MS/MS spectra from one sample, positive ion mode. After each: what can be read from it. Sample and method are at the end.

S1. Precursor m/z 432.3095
133.0636 : 100 [C9H9O+]
161.1302 : 10
174.1271 : 12 [C12H16N+]
188.1382 : 8
199.0863 : 11
201.1613 : 9
229.1534 : 8
238.0956 : 10
321.2582 : 15
339.2681 : 18 [C24H35O+ (C2H7NO3 lost)]
Interpretation: Composition C26H42NO4+; not identified further. Observed at 447 s.

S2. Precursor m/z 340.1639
181.0737 : 20 [C9H11NO3+•]
199.0856 : 100 [C12H11N2O+]
200.0884 : 16
222.0906 : 4 [C15H12NO+]
227.0802 : 29 [C13H11N2O2+]
340.1641 : 5 [C19H22N3O3+ precursor]
Interpretation: Likely formula C19H21N3O3 ([M+H]+, ion C19H22N3O3+). Class: Harmala alkaloids. Observed at 452 s.
Candidates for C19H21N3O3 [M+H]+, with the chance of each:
CCC(C)C(NC(=O)c1cc2c([nH]c3ccccc32)c(C)n1)C(=O)O, p=0.34
Cc1nc(C(=O)NC(CC(C)C)C(=O)O)cc2c1[nH]c1ccccc12, p=0.23
other, p=0.43

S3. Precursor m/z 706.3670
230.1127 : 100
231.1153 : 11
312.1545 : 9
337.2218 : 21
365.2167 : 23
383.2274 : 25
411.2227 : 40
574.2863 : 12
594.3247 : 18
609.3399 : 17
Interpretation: Unknown. Observed at 354 s.

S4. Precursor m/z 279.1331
110.0712 : 16
114.0556 : 7 [C5H8NO2+]
116.0685 : 24
119.0487 : 31 [C8H7O+]
120.0806 : 18 [C8H10N+]
136.0745 : 100 [C8H10NO+]
137.0826 : 8
146.0603 : 12 [C9H8NO+]
147.0435 : 8 [C9H7O2+]
211.1056 : 9
Interpretation: Likely formula C14H18N2O4 ([M+H]+, ion C14H19N2O4+). Observed at 199 s.

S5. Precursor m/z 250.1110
134.0460 : 22 [C5H4N5+]
165.0228 : 13 [C6H5N4S+ (C5H11N lost)]
182.0484 : 100 [C6H8N5S+ (C5H8 lost)]
183.0494 : 8
184.0445 : 5
194.0490 : 5 [C7H8N5S+ (C4H8 lost)]
205.1695 : 4
233.1648 : 5
250.1103 : 5 [C11H16N5S+ precursor]
Interpretation: Likely formula C11H15N5S ([M+H]+, ion C11H16N5S+). Observed at 407 s.
Candidates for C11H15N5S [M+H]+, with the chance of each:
N-(3-methylbut-2-enyl)-2-methylsulfanyl-7H-purin-6-amine, CSc1nc(NCC=C(C)C)c2[nH]cnc2n1, p=0.34
other, p=0.66

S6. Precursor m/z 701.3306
212.1024 : 25 [C9H14N3O3+]
229.1536 : 100 [C11H21N2O3+]
230.1552 : 18
245.0775 : 16 [C10H9N6O2+]
245.1109 : 42
316.1136 : 24
440.2495 : 34
473.2722 : 19
534.2193 : 19
647.3056 : 15 [C33H40FN8O5+ (C2H2N2 lost)]
Interpretation: Best formula C35H41FN10O5 as [M+H]+; not identified further. Observed at 376 s.

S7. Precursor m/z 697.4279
183.1476 : 7
197.1624 : 10
217.1306 : 8
225.1582 : 12 [C12H21N2O2+]
229.1537 : 13 [C11H21N2O3+]
245.1246 : 15 [C9H17N4O4+]
342.1782 : 6
376.2219 : 17 [C20H30N3O4+]
473.2758 : 100
474.2782 : 31
Interpretation: Likely formula C37H56N6O7 ([M+H]+, ion C37H57N6O7+). Class: Polypeptides. Observed at 373 s.

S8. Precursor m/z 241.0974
167.0594 : 28 [C11H7N2+ (C3H6O2 lost)]
169.0773 : 15
185.0704 : 75 [C11H9N2O+ (C3H4O lost)]
186.0773 : 7
193.0773 : 22
194.0781 : 8
211.0862 : 100 [C13H11N2O+ (CH2O lost)]
212.0894 : 23
223.0866 : 50 [C14H11N2O+ (H2O lost)]
224.0869 : 11
Interpretation: Likely formula C14H12N2O2 ([M+H]+, ion C14H13N2O2+). Observed at 381 s.
Candidates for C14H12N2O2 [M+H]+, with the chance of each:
3-hydroxy-1-(9H-pyrido[3,4-b]indol-1-yl)propan-1-one, O=C(CCO)c1nccc2c1[nH]c1ccccc12 (in silico), p=0.18
other, p=0.82

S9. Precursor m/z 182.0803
95.0489 : 41 [C6H7O+ (C3H5NO2 lost)]
96.0525 : 7
103.0549 : 7 [C8H7+ (CH5NO3 lost)]
107.0498 : 14
118.0661 : 11
119.0478 : 80
123.0436 : 61 [C7H7O2+ (C2H5NO lost)]
124.0474 : 7
136.0748 : 100
147.0430 : 8 [C9H7O2+ (H2O + NH3 lost)]
Interpretation: Composition C9H12NO3+; not identified further. Another ion of the same compound would help confirm this. Observed at 87 s.

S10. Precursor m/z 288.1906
103.0542 : 20 [C8H7+]
110.0711 : 56 [C5H8N3+]
118.0853 : 40 [C5H12NO2+]
120.0794 : 95 [C8H10N+]
129.1013 : 100 [C6H13N2O+]
143.1172 : 19 [C7H15N2O+]
156.0759 : 25 [C6H10N3O2+]
166.0606 : 14
175.1111 : 32 [C12H15O+]
183.1483 : 13 [C10H19N2O+]
Interpretation: Likely formula C13H25N3O4 ([M+H]+, ion C13H26N3O4+). Observed at 236 s.

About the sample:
Sample origin: Cutibacterium acnes
Acquired on: maXis
Study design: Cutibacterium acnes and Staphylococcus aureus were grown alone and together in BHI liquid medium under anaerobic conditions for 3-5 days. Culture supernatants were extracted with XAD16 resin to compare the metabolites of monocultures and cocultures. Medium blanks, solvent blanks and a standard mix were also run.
Setting: anaerobic culture
Medium: BHI liquid medium
Strain: KPA171202
Material: culture supernatant XAD16 extract
Treatment: monoculture
Method: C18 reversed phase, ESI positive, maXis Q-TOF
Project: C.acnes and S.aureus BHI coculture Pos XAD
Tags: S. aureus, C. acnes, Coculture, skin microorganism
